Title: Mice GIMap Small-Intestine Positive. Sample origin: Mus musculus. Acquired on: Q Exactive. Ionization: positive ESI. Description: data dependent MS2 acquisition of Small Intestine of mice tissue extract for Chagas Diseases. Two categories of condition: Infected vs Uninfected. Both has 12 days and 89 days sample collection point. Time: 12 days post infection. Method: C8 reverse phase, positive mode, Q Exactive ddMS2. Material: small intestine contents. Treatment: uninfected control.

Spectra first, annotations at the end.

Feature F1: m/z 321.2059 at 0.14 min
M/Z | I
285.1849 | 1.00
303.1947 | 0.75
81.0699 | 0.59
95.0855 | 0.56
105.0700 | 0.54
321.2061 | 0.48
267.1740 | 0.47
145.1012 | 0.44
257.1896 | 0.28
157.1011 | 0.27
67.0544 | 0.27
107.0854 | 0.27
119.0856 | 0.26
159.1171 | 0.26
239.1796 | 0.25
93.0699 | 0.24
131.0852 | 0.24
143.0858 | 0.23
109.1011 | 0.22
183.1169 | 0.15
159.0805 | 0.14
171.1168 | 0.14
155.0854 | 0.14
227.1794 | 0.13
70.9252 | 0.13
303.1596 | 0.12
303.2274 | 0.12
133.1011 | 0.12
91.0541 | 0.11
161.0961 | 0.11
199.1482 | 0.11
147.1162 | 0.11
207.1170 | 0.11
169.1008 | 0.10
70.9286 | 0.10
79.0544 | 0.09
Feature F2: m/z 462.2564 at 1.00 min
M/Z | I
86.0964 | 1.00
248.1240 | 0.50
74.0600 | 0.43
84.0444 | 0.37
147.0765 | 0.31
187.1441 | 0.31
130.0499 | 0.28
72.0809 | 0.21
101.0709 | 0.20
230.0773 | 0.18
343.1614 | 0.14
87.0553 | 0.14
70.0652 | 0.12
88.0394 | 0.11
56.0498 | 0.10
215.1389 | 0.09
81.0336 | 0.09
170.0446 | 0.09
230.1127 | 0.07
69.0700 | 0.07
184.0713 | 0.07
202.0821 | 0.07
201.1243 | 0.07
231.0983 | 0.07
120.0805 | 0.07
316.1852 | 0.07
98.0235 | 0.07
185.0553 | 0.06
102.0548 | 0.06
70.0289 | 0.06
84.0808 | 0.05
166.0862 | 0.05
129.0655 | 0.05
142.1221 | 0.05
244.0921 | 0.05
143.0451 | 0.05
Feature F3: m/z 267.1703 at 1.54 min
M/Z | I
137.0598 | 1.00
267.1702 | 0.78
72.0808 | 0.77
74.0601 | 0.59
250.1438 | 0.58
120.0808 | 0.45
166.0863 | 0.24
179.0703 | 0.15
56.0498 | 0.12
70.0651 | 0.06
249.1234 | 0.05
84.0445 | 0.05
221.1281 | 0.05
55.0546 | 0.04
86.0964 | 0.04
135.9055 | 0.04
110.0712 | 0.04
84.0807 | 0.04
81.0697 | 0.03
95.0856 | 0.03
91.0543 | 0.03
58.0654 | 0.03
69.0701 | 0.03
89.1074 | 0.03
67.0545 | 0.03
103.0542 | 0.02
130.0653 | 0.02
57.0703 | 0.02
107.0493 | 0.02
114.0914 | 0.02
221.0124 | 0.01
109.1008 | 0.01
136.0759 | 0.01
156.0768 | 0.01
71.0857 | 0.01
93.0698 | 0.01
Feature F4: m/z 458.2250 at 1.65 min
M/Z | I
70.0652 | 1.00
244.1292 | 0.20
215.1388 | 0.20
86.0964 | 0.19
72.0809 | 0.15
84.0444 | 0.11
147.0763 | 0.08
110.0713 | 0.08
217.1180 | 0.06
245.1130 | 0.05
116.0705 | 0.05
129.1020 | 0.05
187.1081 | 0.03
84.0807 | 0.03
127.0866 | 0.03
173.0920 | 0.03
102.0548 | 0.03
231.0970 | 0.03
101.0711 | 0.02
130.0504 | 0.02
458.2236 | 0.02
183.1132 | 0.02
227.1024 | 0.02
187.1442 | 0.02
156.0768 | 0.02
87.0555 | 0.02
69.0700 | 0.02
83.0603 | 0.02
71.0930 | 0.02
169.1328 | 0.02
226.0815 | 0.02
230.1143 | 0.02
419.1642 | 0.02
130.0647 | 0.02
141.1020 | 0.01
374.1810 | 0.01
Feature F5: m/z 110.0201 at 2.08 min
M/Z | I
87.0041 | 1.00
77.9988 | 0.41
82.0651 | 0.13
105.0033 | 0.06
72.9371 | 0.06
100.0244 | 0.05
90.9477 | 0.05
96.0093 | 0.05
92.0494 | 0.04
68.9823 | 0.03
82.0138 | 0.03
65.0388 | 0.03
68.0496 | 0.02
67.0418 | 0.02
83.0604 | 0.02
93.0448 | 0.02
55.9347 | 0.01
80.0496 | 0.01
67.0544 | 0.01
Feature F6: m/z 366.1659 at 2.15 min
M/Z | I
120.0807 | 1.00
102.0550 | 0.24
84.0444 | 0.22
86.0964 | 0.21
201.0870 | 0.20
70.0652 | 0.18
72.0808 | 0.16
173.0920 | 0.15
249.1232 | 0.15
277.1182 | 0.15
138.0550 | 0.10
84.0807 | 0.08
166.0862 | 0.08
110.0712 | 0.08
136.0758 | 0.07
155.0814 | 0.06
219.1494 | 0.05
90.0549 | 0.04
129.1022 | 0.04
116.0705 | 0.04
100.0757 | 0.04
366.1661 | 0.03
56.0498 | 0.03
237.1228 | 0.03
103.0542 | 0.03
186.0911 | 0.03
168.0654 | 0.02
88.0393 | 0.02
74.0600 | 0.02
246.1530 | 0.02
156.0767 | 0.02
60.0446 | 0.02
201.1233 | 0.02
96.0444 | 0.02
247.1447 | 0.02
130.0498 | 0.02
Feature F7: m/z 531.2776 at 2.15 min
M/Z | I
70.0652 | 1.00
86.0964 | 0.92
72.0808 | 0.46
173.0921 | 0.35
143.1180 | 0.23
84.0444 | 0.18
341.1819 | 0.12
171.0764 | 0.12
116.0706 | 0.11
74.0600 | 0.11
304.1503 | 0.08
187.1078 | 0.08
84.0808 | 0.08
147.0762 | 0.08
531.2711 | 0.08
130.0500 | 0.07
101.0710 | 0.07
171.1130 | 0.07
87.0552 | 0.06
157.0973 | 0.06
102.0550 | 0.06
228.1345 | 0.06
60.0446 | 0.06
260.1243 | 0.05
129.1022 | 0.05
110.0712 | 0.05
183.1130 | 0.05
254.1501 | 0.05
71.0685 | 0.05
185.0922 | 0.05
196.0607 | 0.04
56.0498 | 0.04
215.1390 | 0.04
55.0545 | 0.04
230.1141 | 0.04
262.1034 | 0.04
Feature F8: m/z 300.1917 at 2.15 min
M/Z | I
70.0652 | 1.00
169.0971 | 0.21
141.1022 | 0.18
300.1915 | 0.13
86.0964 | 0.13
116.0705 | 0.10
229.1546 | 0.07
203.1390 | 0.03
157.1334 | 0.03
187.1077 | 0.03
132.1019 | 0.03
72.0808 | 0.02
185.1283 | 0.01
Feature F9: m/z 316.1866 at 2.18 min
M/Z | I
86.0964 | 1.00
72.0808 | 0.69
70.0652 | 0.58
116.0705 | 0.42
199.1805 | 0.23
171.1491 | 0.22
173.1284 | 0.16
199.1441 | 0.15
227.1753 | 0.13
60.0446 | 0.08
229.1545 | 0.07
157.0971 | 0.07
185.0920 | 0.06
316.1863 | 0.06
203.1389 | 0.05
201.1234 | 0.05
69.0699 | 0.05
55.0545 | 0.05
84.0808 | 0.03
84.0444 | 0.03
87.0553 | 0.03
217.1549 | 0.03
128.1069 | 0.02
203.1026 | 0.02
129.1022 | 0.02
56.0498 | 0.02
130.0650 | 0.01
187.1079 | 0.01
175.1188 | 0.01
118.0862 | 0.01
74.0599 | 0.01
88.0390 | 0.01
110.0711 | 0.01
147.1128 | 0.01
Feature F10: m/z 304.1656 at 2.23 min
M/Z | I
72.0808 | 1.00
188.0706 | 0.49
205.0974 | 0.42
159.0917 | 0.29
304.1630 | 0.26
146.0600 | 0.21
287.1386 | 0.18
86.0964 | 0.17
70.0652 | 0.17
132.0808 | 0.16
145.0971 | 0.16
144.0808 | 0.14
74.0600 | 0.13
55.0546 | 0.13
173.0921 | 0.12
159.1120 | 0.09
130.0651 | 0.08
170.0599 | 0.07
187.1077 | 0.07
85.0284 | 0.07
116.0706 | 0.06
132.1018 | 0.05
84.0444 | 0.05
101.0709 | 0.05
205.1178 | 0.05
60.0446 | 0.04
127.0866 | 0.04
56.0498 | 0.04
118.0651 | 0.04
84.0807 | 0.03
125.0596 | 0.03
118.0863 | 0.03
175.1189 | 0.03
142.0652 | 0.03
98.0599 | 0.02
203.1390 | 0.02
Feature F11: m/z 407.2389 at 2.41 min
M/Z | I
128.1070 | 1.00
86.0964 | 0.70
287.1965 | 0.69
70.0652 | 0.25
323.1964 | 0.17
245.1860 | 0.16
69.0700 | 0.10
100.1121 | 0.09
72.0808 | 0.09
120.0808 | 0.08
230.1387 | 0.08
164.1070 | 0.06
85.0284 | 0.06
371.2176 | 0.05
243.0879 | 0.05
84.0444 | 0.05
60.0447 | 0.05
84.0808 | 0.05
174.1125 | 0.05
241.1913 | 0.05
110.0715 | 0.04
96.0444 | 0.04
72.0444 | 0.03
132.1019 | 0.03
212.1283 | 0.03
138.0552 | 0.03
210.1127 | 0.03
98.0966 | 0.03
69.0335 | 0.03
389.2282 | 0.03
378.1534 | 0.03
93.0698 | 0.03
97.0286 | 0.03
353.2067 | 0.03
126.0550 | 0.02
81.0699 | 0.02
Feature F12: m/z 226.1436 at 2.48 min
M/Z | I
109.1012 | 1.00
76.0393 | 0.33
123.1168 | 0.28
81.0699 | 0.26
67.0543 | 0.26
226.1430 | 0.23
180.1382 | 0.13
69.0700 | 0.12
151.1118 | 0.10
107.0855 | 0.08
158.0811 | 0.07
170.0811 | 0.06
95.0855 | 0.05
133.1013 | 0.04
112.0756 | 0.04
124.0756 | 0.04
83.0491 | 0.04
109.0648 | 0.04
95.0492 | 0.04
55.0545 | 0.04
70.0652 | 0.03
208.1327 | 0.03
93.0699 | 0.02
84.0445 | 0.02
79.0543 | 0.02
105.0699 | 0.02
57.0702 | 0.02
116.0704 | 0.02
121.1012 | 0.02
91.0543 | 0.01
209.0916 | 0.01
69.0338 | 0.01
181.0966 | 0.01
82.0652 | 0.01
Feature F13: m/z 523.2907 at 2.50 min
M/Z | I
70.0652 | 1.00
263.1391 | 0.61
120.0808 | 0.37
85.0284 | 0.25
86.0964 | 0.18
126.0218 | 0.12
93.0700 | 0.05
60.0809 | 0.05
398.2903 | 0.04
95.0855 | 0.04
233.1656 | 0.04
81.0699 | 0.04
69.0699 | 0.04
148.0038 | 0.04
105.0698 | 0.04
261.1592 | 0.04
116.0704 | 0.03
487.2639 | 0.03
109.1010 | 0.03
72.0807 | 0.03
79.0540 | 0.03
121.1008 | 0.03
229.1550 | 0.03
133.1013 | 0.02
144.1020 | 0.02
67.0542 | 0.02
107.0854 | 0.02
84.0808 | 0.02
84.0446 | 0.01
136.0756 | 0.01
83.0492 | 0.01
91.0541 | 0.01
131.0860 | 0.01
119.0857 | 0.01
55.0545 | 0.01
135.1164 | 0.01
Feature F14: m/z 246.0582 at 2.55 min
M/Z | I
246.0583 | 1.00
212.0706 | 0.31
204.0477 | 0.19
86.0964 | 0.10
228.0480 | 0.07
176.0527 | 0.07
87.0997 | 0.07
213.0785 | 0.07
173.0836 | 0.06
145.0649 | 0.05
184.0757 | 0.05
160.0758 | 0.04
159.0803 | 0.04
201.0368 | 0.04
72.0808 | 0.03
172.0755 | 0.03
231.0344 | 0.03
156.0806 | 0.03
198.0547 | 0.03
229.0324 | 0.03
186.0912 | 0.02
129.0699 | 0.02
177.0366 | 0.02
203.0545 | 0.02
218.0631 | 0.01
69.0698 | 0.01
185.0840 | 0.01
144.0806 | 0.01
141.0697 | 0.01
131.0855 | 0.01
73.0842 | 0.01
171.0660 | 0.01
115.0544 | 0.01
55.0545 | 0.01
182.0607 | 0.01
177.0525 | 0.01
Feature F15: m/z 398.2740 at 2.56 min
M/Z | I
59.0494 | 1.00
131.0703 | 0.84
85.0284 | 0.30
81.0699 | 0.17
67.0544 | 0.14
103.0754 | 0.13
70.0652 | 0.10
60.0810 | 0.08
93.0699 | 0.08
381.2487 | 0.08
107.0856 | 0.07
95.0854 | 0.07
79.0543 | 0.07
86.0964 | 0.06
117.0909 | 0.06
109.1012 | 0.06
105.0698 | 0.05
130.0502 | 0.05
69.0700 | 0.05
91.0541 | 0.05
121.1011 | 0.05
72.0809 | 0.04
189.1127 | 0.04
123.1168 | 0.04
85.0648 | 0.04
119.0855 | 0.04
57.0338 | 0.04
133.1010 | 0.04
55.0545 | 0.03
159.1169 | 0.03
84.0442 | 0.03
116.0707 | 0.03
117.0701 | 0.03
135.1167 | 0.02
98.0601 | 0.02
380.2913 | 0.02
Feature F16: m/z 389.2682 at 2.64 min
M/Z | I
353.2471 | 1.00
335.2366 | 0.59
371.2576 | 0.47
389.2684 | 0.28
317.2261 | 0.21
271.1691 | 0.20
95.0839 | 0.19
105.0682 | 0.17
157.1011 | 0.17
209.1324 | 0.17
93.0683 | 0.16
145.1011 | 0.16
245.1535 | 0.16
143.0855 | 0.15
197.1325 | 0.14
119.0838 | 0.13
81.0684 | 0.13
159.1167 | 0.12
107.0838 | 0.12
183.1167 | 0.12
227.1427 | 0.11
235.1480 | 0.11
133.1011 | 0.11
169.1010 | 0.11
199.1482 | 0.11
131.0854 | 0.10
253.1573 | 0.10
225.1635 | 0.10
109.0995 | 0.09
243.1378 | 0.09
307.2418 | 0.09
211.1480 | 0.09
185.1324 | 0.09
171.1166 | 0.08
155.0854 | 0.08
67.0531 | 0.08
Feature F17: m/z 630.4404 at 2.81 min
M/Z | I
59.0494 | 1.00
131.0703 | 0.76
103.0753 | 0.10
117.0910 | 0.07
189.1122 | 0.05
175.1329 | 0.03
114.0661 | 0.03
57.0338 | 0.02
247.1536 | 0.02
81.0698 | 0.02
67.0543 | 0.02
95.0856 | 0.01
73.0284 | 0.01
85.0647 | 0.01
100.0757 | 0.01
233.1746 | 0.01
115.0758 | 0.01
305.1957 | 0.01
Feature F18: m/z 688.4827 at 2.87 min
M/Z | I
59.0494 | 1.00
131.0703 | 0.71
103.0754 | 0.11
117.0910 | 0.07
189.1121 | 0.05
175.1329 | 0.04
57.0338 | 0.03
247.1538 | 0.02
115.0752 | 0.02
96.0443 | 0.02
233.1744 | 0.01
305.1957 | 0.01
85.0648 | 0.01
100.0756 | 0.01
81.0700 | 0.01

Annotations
F1 (321.2059): Composition C19H29O4+; not identified further. Confidence 1.00.
Annotated peaks: 321.2061 precursor; 303.1947 C19H27O3+ (H2O lost); 285.1849 C19H25O2+ (2 H2O lost); 267.1740 C19H23O+ (3 H2O lost); 257.1896 C18H25O+ (CH2O2 + H2O lost); 239.1796 C18H23+ (CH6O4 lost); 227.1794 C17H23+ (C2H6O4 lost); 207.1170 C16H15+; 199.1482 C15H19+; 171.1168 C13H15+; 169.1008 C13H13+; 161.0961 C11H13O+; 159.1171 C12H15+; 159.0805 C11H11O+; 157.1011 C12H13+; 155.0854 C12H11+; 147.1162 C11H15+; 145.1012 C11H13+; 143.0858 C11H11+; 133.1011 C10H13+; 131.0852 C10H11+; 119.0856 C9H11+; 109.1011 C8H13+; 107.0854 C8H11+; 105.0700 C8H9+; 95.0855 C7H11+; 93.0699 C7H9+; 91.0541 C7H7+; 81.0699 C6H9+; 79.0544 C6H7+; 67.0544 C5H7+
F2 (462.2564): Ion C19H36N5O8+, likely [M+H]+ of C19H35N5O8; structure open. Confidence 0.96.
Annotated peaks: 343.1614 C14H23N4O6+; 248.1240 C9H18N3O5+; 244.0921 C9H14N3O5+; 231.0983 C9H15N2O5+; 230.1127 C9H16N3O4+; 230.0773 C8H12N3O5+; 215.1389 C10H19N2O3+; 202.0821 C7H12N3O4+; 201.1243 C9H17N2O3+; 187.1441 C9H19N2O2+; 185.0553 C7H9N2O4+; 184.0713 C7H10N3O3+; 170.0446 C7H8NO4+; 166.0862 C9H12NO2+; 147.0765 C5H11N2O3+; 143.0451 C5H7N2O3+; 142.1221 C8H16NO+; 130.0499 C5H8NO3+; 129.0655 C5H9N2O2+; 120.0805 C8H10N+; 102.0548 C4H8NO2+; 101.0709 C4H9N2O+; 98.0235 C4H4NO2+; 88.0394 C3H6NO2+; 87.0553 C3H7N2O+; 86.0964 C5H12N+; 84.0808 C5H10N+; 84.0444 C4H6NO+; 81.0336 C5H5O+; 74.0600 C3H8NO+; 72.0809 C4H10N+; 70.0652 C4H8N+; 70.0289 C3H4NO+; 69.0700 C5H9+; 56.0498 C3H6N+
F3 (267.1703): Composition C14H23N2O3+; not identified further.
Annotated peaks: 267.1702 precursor; 250.1438 C14H20NO3+ (NH3 lost); 221.1281 C12H17N2O2+ (C2H6O lost); 179.0703 C10H11O3+ (C4H12N2 lost); 166.0863 C9H12NO2+; 137.0598 C8H9O2+; 120.0808 C8H10N+; 86.0964 C5H12N+; 84.0445 C4H6NO+; 74.0601 C3H8NO+; 72.0808 C4H10N+; 70.0651 C4H8N+; 56.0498 C3H6N+; 55.0546 C4H7+
F4 (458.2250): Composition C19H32N5O8+; not identified further.
Annotated peaks: 458.2236 precursor; 245.1130 C10H17N2O5+; 244.1292 C10H18N3O4+; 217.1180 C9H17N2O4+; 215.1388 C10H19N2O3+; 147.0763 C5H11N2O3+; 129.1020 C6H13N2O+; 116.0705 C5H10NO2+; 110.0713 C5H8N3+; 86.0964 C5H12N+; 84.0444 C4H6NO+; 72.0809 C4H10N+; 70.0652 C4H8N+
F5 (110.0201): No confident match or formula.
F6 (366.1659): Ion C17H24N3O6+, likely [M+H]+ of C17H23N3O6; structure open.
Annotated peaks: 366.1661 precursor; 277.1182 C14H17N2O4+ (C3H7NO2 lost); 249.1232 C13H17N2O3+; 219.1494 C13H19N2O+; 201.0870 C8H13N2O4+; 173.0920 C7H13N2O3+; 166.0862 C9H12NO2+; 155.0814 C7H11N2O2+; 138.0550 C7H8NO2+; 136.0758 C8H10NO+; 129.1022 C6H13N2O+; 120.0807 C8H10N+; 110.0712 C5H8N3+; 102.0550 C4H8NO2+; 90.0549 C3H8NO2+; 86.0964 C5H12N+; 84.0807 C5H10N+; 84.0444 C4H6NO+; 72.0808 C4H10N+; 70.0652 C4H8N+
F7 (531.2776): Composition C22H39N6O9+; not identified further. This ion alone may not settle the call.
Annotated peaks: 531.2711 precursor; 341.1819 C15H25N4O5+; 304.1503 C12H22N3O6+; 260.1243 C10H18N3O5+; 254.1501 C12H20N3O3+; 228.1345 C10H18N3O3+; 215.1390 C10H19N2O3+; 196.0607 C9H10NO4+; 187.1078 C8H15N2O3+; 185.0922 C8H13N2O3+; 183.1130 C9H15N2O2+; 173.0921 C7H13N2O3+; 171.1130 C8H15N2O2+; 171.0764 C7H11N2O3+; 157.0973 C7H13N2O2+; 147.0762 C5H11N2O3+; 143.1180 C7H15N2O+; 130.0500 C5H8NO3+; 129.1022 C6H13N2O+; 116.0706 C5H10NO2+; 110.0712 C5H8N3+; 102.0550 C4H8NO2+; 101.0710 C4H9N2O+; 87.0552 C3H7N2O+; 86.0964 C5H12N+; 84.0808 C5H10N+; 84.0444 C4H6NO+; 74.0600 C3H8NO+; 72.0808 C4H10N+; 70.0652 C4H8N+; 60.0446 C2H6NO+; 56.0498 C3H6N+; 55.0545 C4H7+
F8 (300.1917): Ion C14H26N3O4+, likely [M+H]+ of C14H25N3O4; structure open. Likely class: Carboxylic acids and derivatives.
Annotated peaks: 300.1915 precursor; 229.1546 C11H21N2O3+ (C3H5NO lost); 169.0971 C8H13N2O2+; 141.1022 C7H13N2O+; 116.0705 C5H10NO2+; 86.0964 C5H12N+; 70.0652 C4H8N+
Candidates for C14H25N3O4 [M+H]+, with the chance of each: 21% Ala-Ile-Pro, CCC(C)C(NC(=O)C(C)N)C(=O)N1CCCC1C(=O)O; 7% Ala-Leu-Pro, CC(C)CC(NC(=O)C(C)N)C(=O)N1CCCC1C(=O)O; 72% other
F9 (316.1866): Ion C14H26N3O5+, likely [M+H]+ of C14H25N3O5; structure open.
Annotated peaks: 316.1863 precursor; 229.1545 C11H21N2O3+ (C3H5NO2 lost); 227.1753 C12H23N2O2+ (C2H3NO3 lost); 203.1389 C9H19N2O3+; 201.1234 C9H17N2O3+; 199.1805 C11H23N2O+; 199.1441 C10H19N2O2+; 185.0920 C8H13N2O3+; 173.1284 C8H17N2O2+; 171.1491 C9H19N2O+; 157.0971 C7H13N2O2+; 116.0705 C5H10NO2+; 86.0964 C5H12N+; 72.0808 C4H10N+; 70.0652 C4H8N+; 69.0699 C5H9+; 60.0446 C2H6NO+; 55.0545 C4H7+
F10 (304.1656): [M+H]+ of C16H21N3O3. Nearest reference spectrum Val-trp, CC(C)C(N)C(=O)NC(Cc1c[nH]c2ccccc12)C(=O)O; the fit is partial, so an isomer is as likely.
Annotated peaks: 304.1630 precursor; 287.1386 C16H19N2O3+ (NH3 lost); 205.0974 C11H13N2O2+ (C5H9NO lost); 188.0706 C11H10NO2+; 170.0599 C11H8NO+; 159.0917 C10H11N2+; 146.0600 C9H8NO+; 144.0808 C10H10N+; 132.0808 C9H10N+; 130.0651 C9H8N+; 127.0866 C6H11N2O+; 116.0706 C5H10NO2+; 86.0964 C5H12N+; 84.0807 C5H10N+; 84.0444 C4H6NO+; 74.0600 C3H8NO+; 72.0808 C4H10N+; 70.0652 C4H8N+; 60.0446 C2H6NO+; 56.0498 C3H6N+; 55.0546 C4H7+
F11 (407.2389): Ion C18H35N2O8+, likely [M+H]+ of C18H34N2O8; structure open.
Annotated peaks: 371.2176 C18H31N2O6+ (2 H2O lost); 323.1964 C17H27N2O4+ (CH8O4 lost); 287.1965 C14H27N2O4+; 245.1860 C12H25N2O3+; 241.1913 C13H25N2O2+; 230.1387 C11H20NO4+; 174.1125 C8H16NO3+; 164.1070 C10H14NO+; 128.1070 C7H14NO+; 120.0808 C8H10N+; 100.1121 C6H14N+; 96.0444 C5H6NO+; 86.0964 C5H12N+; 85.0284 C4H5O2+; 84.0808 C5H10N+; 84.0444 C4H6NO+; 72.0808 C4H10N+; 70.0652 C4H8N+; 69.0700 C5H9+; 60.0447 C2H6NO+
F12 (226.1436): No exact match. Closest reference: 3-hydroxy-4-decenoic acid, CCCCCC=CC(O)CC(=O)O ([M+H-H2O]+ 169.1223), shifted by +57.0215 (+C2H3NO). Ion formula C12H20NO3+. Treat the relationship as a lead only.
Annotated peaks: 226.1430 precursor; 208.1327 C12H18NO2+ (H2O lost); 180.1382 C11H18NO+ (CH2O2 lost); 170.0811 C8H12NO3+ (C4H8 lost); 158.0811 C7H12NO3+ (C5H8 lost); 151.1118 C10H15O+ (C2H5NO2 lost); 133.1013 C10H13+ (C2H7NO3 lost); 124.0756 C7H10NO+; 123.1168 C9H15+; 112.0756 C6H10NO+; 109.1012 C8H13+; 109.0648 C7H9O+; 107.0855 C8H11+; 105.0699 C8H9+; 95.0855 C7H11+; 95.0492 C6H7O+; 93.0699 C7H9+; 91.0543 C7H7+; 83.0491 C5H7O+; 81.0699 C6H9+; 79.0543 C6H7+; 70.0652 C4H8N+; 69.0700 C5H9+; 69.0338 C4H5O+; 67.0543 C5H7+; 57.0702 C4H9+; 55.0545 C4H7+
F13 (523.2907): Ion C29H39N4O5+, likely [M+H]+ of C29H38N4O5; structure open.
Annotated peaks: 263.1391 C14H19N2O3+; 233.1656 C14H21N2O+; 120.0808 C8H10N+; 95.0855 C7H11+; 93.0700 C7H9+; 86.0964 C5H12N+; 85.0284 C4H5O2+; 81.0699 C6H9+; 70.0652 C4H8N+; 60.0809 C3H10N+
Candidates for C29H38N4O5 [M+H]+, with the chance of each: 5% CCC(C)C(NC(=O)C(N)Cc1ccccc1)C(=O)N1CCCC1C(=O)NC(Cc1ccccc1)C(=O)O (in silico); 5% CC(C)CC(N)C(=O)NC(Cc1ccccc1)C(=O)N1CCCC1C(=O)NC(Cc1ccccc1)C(=O)O (in silico); 3% CC(C)CC(NC(=O)C(N)Cc1ccccc1)C(=O)N1CCCC1C(=O)NC(Cc1ccccc1)C(=O)O (in silico); 87% other
F14 (246.0582): Ion C13H12NO2S+, likely [M+H]+ of C13H11NO2S; structure open.
Annotated peaks: 246.0583 precursor; 231.0344 C12H9NO2S+•; 229.0324 C13H9O2S+ (NH3 lost); 228.0480 C13H10NOS+ (H2O lost); 218.0631 C12H12NOS+ (CO lost); 213.0785 C13H11NO2+•; 212.0706 C13H10NO2+ (H2S lost); 204.0477 C11H10NOS+ (C2H2O lost); 201.0368 C12H9OS+ (CH3NO lost); 198.0547 C12H8NO2+ (CH4S lost); 186.0912 C12H12NO+ (COS lost); 184.0757 C12H10NO+ (CH2OS lost); 177.0366 C10H9OS+ (C3H3NO lost); 176.0527 C10H10NS+ (C3H2O2 lost); 173.0836 C11H11NO+•; 172.0755 C11H10NO+ (C2H2OS lost); 160.0758 C10H10NO+ (C3H2OS lost); 159.0803 C11H11O+ (C2HNOS lost); 156.0806 C11H10N+ (C2H2O2S lost); 145.0649 C10H9O+; 144.0806 C10H10N+; 141.0697 C11H9+; 129.0699 C10H9+
F15 (398.2740): Ion C18H40NO8+, likely [M+NH4]+ of C18H36O8; structure open. Confidence 0.91.
Annotated peaks: 381.2487 C18H37O8+ (NH3 lost); 131.0703 C6H11O3+; 121.1011 C9H13+; 117.0909 C6H13O2+; 109.1012 C8H13+; 107.0856 C8H11+; 105.0698 C8H9+; 103.0754 C5H11O2+; 95.0854 C7H11+; 93.0699 C7H9+; 91.0541 C7H7+; 85.0284 C4H5O2+; 81.0699 C6H9+; 79.0543 C6H7+; 69.0700 C5H9+; 67.0544 C5H7+; 59.0494 C3H7O+
Candidates for C18H36O8 [M+NH4]+, with the chance of each: 20% CC(O)COC(C)COC(C)COC(C)COC(C)COC(C)C(=O)O (in silico); 3% CC(O)COC(C)COC(C)COC(C)C(=O)OC(C)COC(C)CO; 77% other
F16 (389.2682): Composition C24H37O4+; not identified further. Likely class: Steroids and steroid derivatives.
Annotated peaks: 389.2684 precursor; 371.2576 C24H35O3+ (H2O lost); 353.2471 C24H33O2+ (2 H2O lost); 335.2366 C24H31O+ (3 H2O lost); 317.2261 C24H29+ (H8O4 lost); 307.2418 C23H31+ (CH6O4 lost); 271.1691 C18H23O2+; 245.1535 C16H21O2+; 243.1378 C16H19O2+; 227.1427 C16H19O+; 225.1635 C17H21+; 211.1480 C16H19+; 209.1324 C16H17+; 199.1482 C15H19+; 197.1325 C15H17+; 185.1324 C14H17+; 183.1167 C14H15+; 171.1166 C13H15+; 169.1010 C13H13+; 159.1167 C12H15+; 157.1011 C12H13+; 155.0854 C12H11+; 145.1011 C11H13+; 143.0855 C11H11+; 133.1011 C10H13+; 131.0854 C10H11+
F17 (630.4404): Ion C30H64NO12+, likely [M+NH4]+ of C30H60O12; structure open.
Annotated peaks: 189.1122 C9H17O4+; 131.0703 C6H11O3+; 117.0910 C6H13O2+; 103.0753 C5H11O2+; 59.0494 C3H7O+
Candidates for C30H60O12 [M+NH4]+, with the chance of each: 11% CC(O)COC(C)COC(C)COC(C)COC(C)COC(C)COC(C)COC(C)COC(C)COC(C)C(=O)O (in silico); 4% CC(O)COC(C)COC(C)COC(C)COC(C)COC(C)COC(C)COC(C)COC(C)COCCC(=O)O; 85% other
F18 (688.4827): Ion C33H70NO13+, likely [M+NH4]+ of C33H66O13; structure open. Likely class: Organooxygen compounds.
Annotated peaks: 189.1121 C9H17O4+; 131.0703 C6H11O3+; 117.0910 C6H13O2+; 103.0754 C5H11O2+; 59.0494 C3H7O+
Candidates for C33H66O13 [M+NH4]+, with the chance of each: 10% CC(O)COC(C)COC(C)COC(C)COC(C)COC(C)COC(C)COC(C)COC(C)COC(C)COC(C)C(=O)O (in silico); 8% CC(O)COC(C)COC(C)COC(C)COC(C)COC(C)COC(C)COC(C)COC(C)COC(C)COCCC(=O)O; 82% other
